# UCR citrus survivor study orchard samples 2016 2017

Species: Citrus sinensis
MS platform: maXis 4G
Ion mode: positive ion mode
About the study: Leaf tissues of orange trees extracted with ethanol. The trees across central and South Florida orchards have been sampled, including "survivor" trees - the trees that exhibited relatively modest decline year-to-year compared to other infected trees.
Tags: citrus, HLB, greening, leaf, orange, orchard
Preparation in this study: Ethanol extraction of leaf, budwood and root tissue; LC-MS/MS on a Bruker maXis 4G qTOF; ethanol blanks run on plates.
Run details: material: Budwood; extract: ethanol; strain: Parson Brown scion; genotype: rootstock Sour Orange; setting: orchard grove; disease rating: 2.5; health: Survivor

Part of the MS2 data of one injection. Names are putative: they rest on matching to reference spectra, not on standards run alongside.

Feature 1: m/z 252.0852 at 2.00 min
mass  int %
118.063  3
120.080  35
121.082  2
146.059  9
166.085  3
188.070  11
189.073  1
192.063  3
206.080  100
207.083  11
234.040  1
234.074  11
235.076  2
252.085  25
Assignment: The ion is C12H14NO5+. Class: Carboxylic acids and derivatives.
Assigned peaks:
  252.085: C12H14NO5+ (precursor)
  234.074: C12H12NO4+ (loss of H2O)
  206.080: C11H12NO3+ (loss of CH2O2)
  188.070: C11H10NO2+ (loss of CH2O2 + H2O)
  146.059: C9H8NO+ (loss of C3H6O4)
  120.080: C8H10N+ (loss of C4H4O5)

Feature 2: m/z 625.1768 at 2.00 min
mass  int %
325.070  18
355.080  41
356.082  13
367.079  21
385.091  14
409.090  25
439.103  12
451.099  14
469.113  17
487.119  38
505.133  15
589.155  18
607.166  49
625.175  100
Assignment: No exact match. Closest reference: 5,7-dihydroxy-3-(4-hydroxyphenyl)-6,8-bis[3,4,5-trihydroxy-6-(hydroxymethyl)oxan-2-yl]chromen-4-one, O=c1c(-c2ccc(O)cc2)coc2c(C3OC(CO)C(O)C(O)C3O)c(O)c(C3OC(CO)C(O)C(O)C3O)c(O)c12 ([M+H]+ 595.1657), shifted by +30.0106 (+CH2O). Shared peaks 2, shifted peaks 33. That gives C28H32O16 ([M+H]+). The link is tentative.
Assigned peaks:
  625.175: C28H33O16+ (precursor)
  607.166: C28H31O15+ (loss of H2O)
  589.155: C28H29O14+ (loss of 2 H2O)
  505.133: C24H25O12+ (loss of C4H8O4)
  487.119: C24H23O11+ (loss of C4H10O5)
  469.113: C17H25O15+ (loss of C11H8O)
  439.103: C16H23O14+ (loss of C12H10O2)
  385.091: C20H17O8+
  367.079: C20H15O7+
  355.080: C19H15O7+
  325.070: C18H13O6+

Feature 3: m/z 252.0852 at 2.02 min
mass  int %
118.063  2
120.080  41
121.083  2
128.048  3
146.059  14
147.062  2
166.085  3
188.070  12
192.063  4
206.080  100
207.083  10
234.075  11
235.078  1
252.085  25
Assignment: The ion is C12H14NO5+. Class: Carboxylic acids and derivatives.
Assigned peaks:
  252.085: C12H14NO5+ (precursor)
  234.075: C12H12NO4+ (loss of H2O)
  206.080: C11H12NO3+ (loss of CH2O2)
  188.070: C11H10NO2+ (loss of CH2O2 + H2O)
  146.059: C9H8NO+ (loss of C3H6O4)
  120.080: C8H10N+ (loss of C4H4O5)

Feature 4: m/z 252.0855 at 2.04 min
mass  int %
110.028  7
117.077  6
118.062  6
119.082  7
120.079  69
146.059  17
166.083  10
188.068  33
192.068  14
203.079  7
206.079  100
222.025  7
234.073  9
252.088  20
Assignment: The ion is C12H14NO5+. Class: Carboxylic acids and derivatives.
Assigned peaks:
  252.088: C12H14NO5+ (precursor)
  234.073: C12H12NO4+ (loss of H2O)
  206.079: C11H12NO3+ (loss of CH2O2)
  188.068: C11H10NO2+ (loss of CH2O2 + H2O)
  146.059: C9H8NO+ (loss of C3H6O4)
  120.079: C8H10N+ (loss of C4H4O5)

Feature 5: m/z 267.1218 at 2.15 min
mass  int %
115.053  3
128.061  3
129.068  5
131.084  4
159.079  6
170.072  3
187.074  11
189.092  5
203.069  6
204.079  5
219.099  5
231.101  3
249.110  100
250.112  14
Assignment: C14H19O5+; most likely C14H18O5 as [M+H]+. No structure assigned.
Assigned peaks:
  249.110: C14H17O4+ (loss of H2O)
  219.099: C13H15O3+ (loss of CH4O2)
  203.069: C12H11O3+ (loss of C2H8O2)
  187.074: C12H11O2+ (loss of C2H8O3)
  159.079: C11H11O+ (loss of C3H8O4)
  131.084: C10H11+ (loss of C4H8O5)
  129.068: C10H9+ (loss of C4H10O5)

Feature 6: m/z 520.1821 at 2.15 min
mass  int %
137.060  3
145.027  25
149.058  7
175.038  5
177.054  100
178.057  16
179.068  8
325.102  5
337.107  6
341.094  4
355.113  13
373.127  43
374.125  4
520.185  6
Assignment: The ion is C25H30NO11+. Class: Carboxylic acids and derivatives.
Assigned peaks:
  373.127: C20H21O7+ (loss of C5H9NO4)
  355.113: C20H19O6+ (loss of C5H11NO5)
  337.107: C20H17O5+ (loss of C5H13NO6)
  325.102: C19H17O5+ (loss of C6H13NO6)
  179.068: C10H11O3+
  177.054: C10H9O3+
  175.038: C10H7O3+
  149.058: C9H9O2+
  145.027: C9H5O2+

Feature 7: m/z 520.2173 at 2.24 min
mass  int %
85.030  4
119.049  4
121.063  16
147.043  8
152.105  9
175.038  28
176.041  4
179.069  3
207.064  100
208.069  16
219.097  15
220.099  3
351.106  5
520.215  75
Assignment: The ion is C26H34NO10+. Class: Cinnamic acids and derivatives.
Assigned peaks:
  520.215: C26H34NO10+ (precursor)
  351.106: C17H19O8+ (loss of C9H15NO2)
  207.064: C11H11O4+
  175.038: C10H7O3+
  152.105: C9H14NO+
  147.043: C9H7O2+
  121.063: C8H9O+
  119.049: C8H7O+

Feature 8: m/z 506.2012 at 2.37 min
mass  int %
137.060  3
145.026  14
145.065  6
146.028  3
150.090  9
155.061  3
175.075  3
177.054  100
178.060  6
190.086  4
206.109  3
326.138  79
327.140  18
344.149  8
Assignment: C25H32NO10+; most likely C25H31NO10 as [M+H]+. No structure assigned. Class: Fatty Acyls.
Assigned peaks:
  344.149: C19H22NO5+ (loss of C6H10O5)
  326.138: C19H20NO4+ (loss of C6H12O6)
  177.054: C10H9O3+
  150.090: C9H12NO+
  145.026: C9H5O2+

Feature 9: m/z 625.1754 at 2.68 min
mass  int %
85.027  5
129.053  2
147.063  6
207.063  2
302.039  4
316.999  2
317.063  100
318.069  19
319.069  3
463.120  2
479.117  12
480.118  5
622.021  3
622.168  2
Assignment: Neutral formula C28H32O16 ([M+H]+); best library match isorhamnetin-3-O-rutinoside, SMILES COc1cc(-c2oc3cc(O)cc(O)c3c(=O)c2OC2OC(COC3OC(C)C(O)C(O)C3O)C(O)C(O)C2O)ccc1O. Alternative with the same formula: Isorhamnetin 3-O-neohesperidoside (COc1cc(-c2oc3cc(O)cc(O)c3c(=O)c2OC2OC(CO)C(O)C(O)C2OC2OC(C)C(O)C(O)C2O)ccc1O). (Phenylpropanoids and polyketides / Flavonoids).
Assigned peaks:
  479.117: C22H23O12+ (loss of C6H10O4)
  463.120: C22H23O11+ (loss of C6H10O5)
  317.063: C16H13O7+
  147.063: C6H11O4+
  129.053: C6H9O3+
  85.027: C4H5O2+

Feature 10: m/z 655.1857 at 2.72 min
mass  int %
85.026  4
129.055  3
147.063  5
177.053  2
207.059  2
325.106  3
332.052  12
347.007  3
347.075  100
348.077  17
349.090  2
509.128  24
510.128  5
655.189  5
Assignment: The ion is C29H35O17+. Class: Flavonoids.
Assigned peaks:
  655.189: C29H35O17+ (precursor)
  509.128: C23H25O13+ (loss of C6H10O4)
  347.075: C17H15O8+
  85.026: C4H5O2+

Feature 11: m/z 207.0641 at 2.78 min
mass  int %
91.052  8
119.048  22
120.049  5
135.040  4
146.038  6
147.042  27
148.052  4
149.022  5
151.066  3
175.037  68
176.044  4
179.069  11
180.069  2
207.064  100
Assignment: The ion is C11H11O4+. Class: Cinnamic acids and derivatives.
Assigned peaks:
  207.064: C11H11O4+ (precursor)
  179.069: C10H11O3+ (loss of CO)
  175.037: C10H7O3+ (loss of CH4O)
  149.022: C8H5O3+ (loss of C3H6O)
  147.042: C9H7O2+ (loss of C2H4O2)
  119.048: C8H7O+ (loss of C3H4O3)
  91.052: C7H7+ (loss of C4H4O4)

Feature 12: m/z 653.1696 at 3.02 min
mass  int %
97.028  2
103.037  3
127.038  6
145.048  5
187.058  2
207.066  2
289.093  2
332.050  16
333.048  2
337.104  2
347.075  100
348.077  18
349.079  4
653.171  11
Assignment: The ion is C29H33O17+.
Assigned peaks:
  653.171: C29H33O17+ (precursor)
  347.075: C17H15O8+
  145.048: C6H9O4+
  127.038: C6H7O3+

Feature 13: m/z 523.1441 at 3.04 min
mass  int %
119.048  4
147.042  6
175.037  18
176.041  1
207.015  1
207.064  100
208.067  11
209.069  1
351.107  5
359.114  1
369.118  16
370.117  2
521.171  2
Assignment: C24H27O13+; most likely C24H26O13 as [M+H]+. No structure assigned. Class: Organooxygen compounds.
Assigned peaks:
  369.118: C17H21O9+ (loss of C7H6O4)
  351.107: C17H19O8+ (loss of C7H8O5)
  207.064: C11H11O4+
  175.037: C10H7O3+
  147.042: C9H7O2+

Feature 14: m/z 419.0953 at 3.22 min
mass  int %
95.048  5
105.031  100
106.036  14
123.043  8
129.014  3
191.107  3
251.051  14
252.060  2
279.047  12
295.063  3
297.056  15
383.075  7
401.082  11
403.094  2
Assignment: The ion is C20H19O10+. Class: Organooxygen compounds.
Assigned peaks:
  401.082: C20H17O9+ (loss of H2O)
  383.075: C20H15O8+ (loss of 2 H2O)
  297.056: C13H13O8+ (loss of C7H6O2)
  279.047: C13H11O7+ (loss of C7H8O3)
  251.051: C12H11O6+ (loss of C8H8O4)
  123.043: C7H7O2+
  105.031: C7H5O+
  95.048: C6H7O+

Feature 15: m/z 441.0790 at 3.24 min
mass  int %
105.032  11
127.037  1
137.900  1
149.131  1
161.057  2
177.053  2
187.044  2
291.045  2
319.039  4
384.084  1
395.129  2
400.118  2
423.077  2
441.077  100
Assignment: C20H18NaO10+; most likely C20H18O10 as [M+Na]+. No structure assigned. Class: Organooxygen compounds. Another ion of the same compound would help confirm this.
Assigned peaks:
  441.077: C20H18NaO10+ (precursor)
  319.039: C13H12NaO8+ (loss of C7H6O2)
  291.045: C12H12NaO7+ (loss of C8H6O3)
  187.044: C4H11O8+
  177.053: C10H9O3+
  127.037: C6H7O3+

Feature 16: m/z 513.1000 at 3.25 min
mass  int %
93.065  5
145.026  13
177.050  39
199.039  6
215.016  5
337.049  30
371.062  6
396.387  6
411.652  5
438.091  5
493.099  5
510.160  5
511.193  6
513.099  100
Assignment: The ion is C23H22NaO12+.
Assigned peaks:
  513.099: C23H22NaO12+ (precursor)
  199.039: C12H7O3+
  177.050: C8H10NaO3+
  145.026: C7H6NaO2+

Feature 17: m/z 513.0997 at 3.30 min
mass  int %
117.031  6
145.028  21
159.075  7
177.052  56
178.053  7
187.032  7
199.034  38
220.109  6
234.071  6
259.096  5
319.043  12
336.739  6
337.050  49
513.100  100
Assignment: The ion is C23H22NaO12+.
Assigned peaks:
  513.100: C23H22NaO12+ (precursor)
  259.096: C15H15O4+
  199.034: C10H8NaO3+
  177.052: C8H10NaO3+
  145.028: C9H5O2+
  117.031: C6H6NaO+

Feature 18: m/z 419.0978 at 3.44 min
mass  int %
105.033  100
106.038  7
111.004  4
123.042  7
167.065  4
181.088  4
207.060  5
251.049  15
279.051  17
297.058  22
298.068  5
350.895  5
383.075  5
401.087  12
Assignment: The ion is C20H19O10+. Class: Organooxygen compounds.
Assigned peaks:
  401.087: C20H17O9+ (loss of H2O)
  383.075: C20H15O8+ (loss of 2 H2O)
  297.058: C13H13O8+ (loss of C7H6O2)
  123.042: C7H7O2+
  105.033: C7H5O+

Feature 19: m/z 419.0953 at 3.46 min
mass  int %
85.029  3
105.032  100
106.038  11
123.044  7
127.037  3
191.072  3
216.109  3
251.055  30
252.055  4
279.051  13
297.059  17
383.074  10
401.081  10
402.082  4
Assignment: The ion is C20H19O10+. Class: Organooxygen compounds.
Assigned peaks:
  401.081: C20H17O9+ (loss of H2O)
  383.074: C20H15O8+ (loss of 2 H2O)
  297.059: C13H13O8+ (loss of C7H6O2)
  251.055: C12H11O6+ (loss of C8H8O4)
  123.044: C7H7O2+
  105.032: C7H5O+

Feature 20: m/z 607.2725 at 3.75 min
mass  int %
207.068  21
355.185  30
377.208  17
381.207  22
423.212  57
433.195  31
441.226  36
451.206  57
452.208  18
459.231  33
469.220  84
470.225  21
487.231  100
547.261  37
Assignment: C31H43O12+; most likely C31H42O12 as [M+H]+. No structure assigned.
Assigned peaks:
  487.231: C27H35O8+ (loss of C4H8O4)
  469.220: C27H33O7+ (loss of C4H10O5)
  459.231: C26H35O7+ (loss of C5H8O5)
  441.226: C26H33O6+ (loss of C5H10O6)
  423.212: C26H31O5+ (loss of C5H12O7)
  381.207: C17H33O9+
  377.208: C25H29O3+
  355.185: C22H27O4+

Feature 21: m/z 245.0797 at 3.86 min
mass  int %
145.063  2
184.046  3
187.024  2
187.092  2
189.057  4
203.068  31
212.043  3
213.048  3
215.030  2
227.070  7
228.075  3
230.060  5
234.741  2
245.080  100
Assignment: The ion is C14H13O4+.
Assigned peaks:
  245.080: C14H13O4+ (precursor)
  227.070: C14H11O3+ (loss of H2O)
  203.068: C12H11O3+ (loss of C2H2O)
  145.063: C10H9O+ (loss of C4H4O3)

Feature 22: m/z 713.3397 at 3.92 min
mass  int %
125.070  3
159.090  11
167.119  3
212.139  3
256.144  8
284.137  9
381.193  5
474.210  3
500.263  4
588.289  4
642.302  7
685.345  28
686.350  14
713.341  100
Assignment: C37H45N8O7+; most likely C37H44N8O7 as [M+H]+. No structure assigned. Class: Carboxylic acids and derivatives.
Structure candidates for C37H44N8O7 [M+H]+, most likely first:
  CC1NC(=O)CNC(=O)CNC(=O)C(Cc2ccccc2)NC(=O)C(Cc2c[nH]c3ccccc23)NC(=O)C2CCCN2C(=O)C2CCCN2C1=O (in silico) 0.21
  none of these 0.79
Assigned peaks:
  713.341: C37H45N8O7+ (precursor)
  685.345: C36H45N8O6+ (loss of CO)
  642.302: C34H40N7O6+ (loss of C3H5NO)
  284.137: C16H18N3O2+
  212.139: C10H18N3O2+
  159.090: C10H11N2+
  125.070: C6H9N2O+

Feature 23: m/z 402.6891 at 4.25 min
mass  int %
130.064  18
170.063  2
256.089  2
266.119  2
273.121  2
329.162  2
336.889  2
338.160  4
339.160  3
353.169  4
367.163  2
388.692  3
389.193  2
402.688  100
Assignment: No annotation.

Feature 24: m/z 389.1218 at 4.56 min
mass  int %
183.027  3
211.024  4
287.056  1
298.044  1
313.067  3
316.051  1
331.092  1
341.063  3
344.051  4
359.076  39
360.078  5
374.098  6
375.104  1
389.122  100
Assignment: C20H21O8+; most likely C20H20O8 as [M+H]+. No structure assigned. Class: Flavonoids.
Assigned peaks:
  389.122: C20H21O8+ (precursor)
  359.076: C18H15O8+ (loss of C2H6)
  341.063: C18H13O7+ (loss of C2H8O)
  313.067: C17H13O6+ (loss of C3H8O2)
  183.027: C8H7O5+

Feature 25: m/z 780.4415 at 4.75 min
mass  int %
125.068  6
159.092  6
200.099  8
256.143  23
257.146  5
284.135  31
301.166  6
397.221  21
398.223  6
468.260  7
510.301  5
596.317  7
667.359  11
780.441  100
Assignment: C39H58N9O8+; most likely C39H57N9O8 as [M+H]+. No structure assigned. Class: Carboxylic acids and derivatives.
Assigned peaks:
  780.441: C39H58N9O8+ (precursor)
  667.359: C38H47N6O5+ (loss of CH11N3O3)
  256.143: C15H18N3O+
  159.092: C10H11N2+

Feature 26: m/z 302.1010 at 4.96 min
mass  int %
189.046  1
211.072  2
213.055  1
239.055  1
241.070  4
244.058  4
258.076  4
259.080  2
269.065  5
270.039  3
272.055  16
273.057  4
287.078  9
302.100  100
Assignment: C16H16NO5+; most likely C16H15NO5 as [M+H]+. No structure assigned. Class: Quinolines and derivatives.
Structure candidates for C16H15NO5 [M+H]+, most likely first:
  Citrusinine I, COc1cc(O)c2c(=O)c3cccc(O)c3n(C)c2c1OC 0.30
  1,5-dihydroxy-2,3-dimethoxy-10-methyl-9-acridone, COc1cc2c(c(O)c1OC)c(=O)c1cccc(O)c1n2C 0.06
  none of these 0.64
Assigned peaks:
  302.100: C16H16NO5+ (precursor)
  272.055: C14H10NO5+ (loss of C2H6)
  258.076: C14H12NO4+ (loss of C2H4O)
  244.058: C13H10NO4+ (loss of C3H6O)
  213.055: C13H9O3+ (loss of C3H7NO2)
  211.072: C14H11O2+ (loss of C2H5NO3)

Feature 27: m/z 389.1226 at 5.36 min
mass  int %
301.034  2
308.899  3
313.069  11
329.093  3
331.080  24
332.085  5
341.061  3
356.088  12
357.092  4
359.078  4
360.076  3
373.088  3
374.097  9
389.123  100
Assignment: The ion is C20H21O8+. Class: Flavonoids.
Assigned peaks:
  389.123: C20H21O8+ (precursor)
  373.088: C19H17O8+ (loss of CH4)
  341.061: C18H13O7+ (loss of C2H8O)
  331.080: C17H15O7+ (loss of C3H6O)
  313.069: C17H13O6+ (loss of C3H8O2)
  301.034: C15H9O7+ (loss of C5H12O)

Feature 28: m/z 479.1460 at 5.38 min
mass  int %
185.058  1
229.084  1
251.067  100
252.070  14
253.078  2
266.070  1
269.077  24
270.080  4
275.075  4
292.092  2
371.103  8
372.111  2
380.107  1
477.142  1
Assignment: The ion is C28H24NaO6+. Class: Coumarins and derivatives.

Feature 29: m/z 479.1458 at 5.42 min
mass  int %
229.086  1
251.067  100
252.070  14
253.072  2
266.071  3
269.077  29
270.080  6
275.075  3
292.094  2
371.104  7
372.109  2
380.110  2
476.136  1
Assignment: The ion is C28H24NaO6+. Class: Coumarins and derivatives.

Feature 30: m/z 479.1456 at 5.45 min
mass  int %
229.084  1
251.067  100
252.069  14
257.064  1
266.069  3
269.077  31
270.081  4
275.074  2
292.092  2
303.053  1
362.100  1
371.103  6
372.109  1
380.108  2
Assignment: The ion is C28H24NaO6+. Class: Coumarins and derivatives.
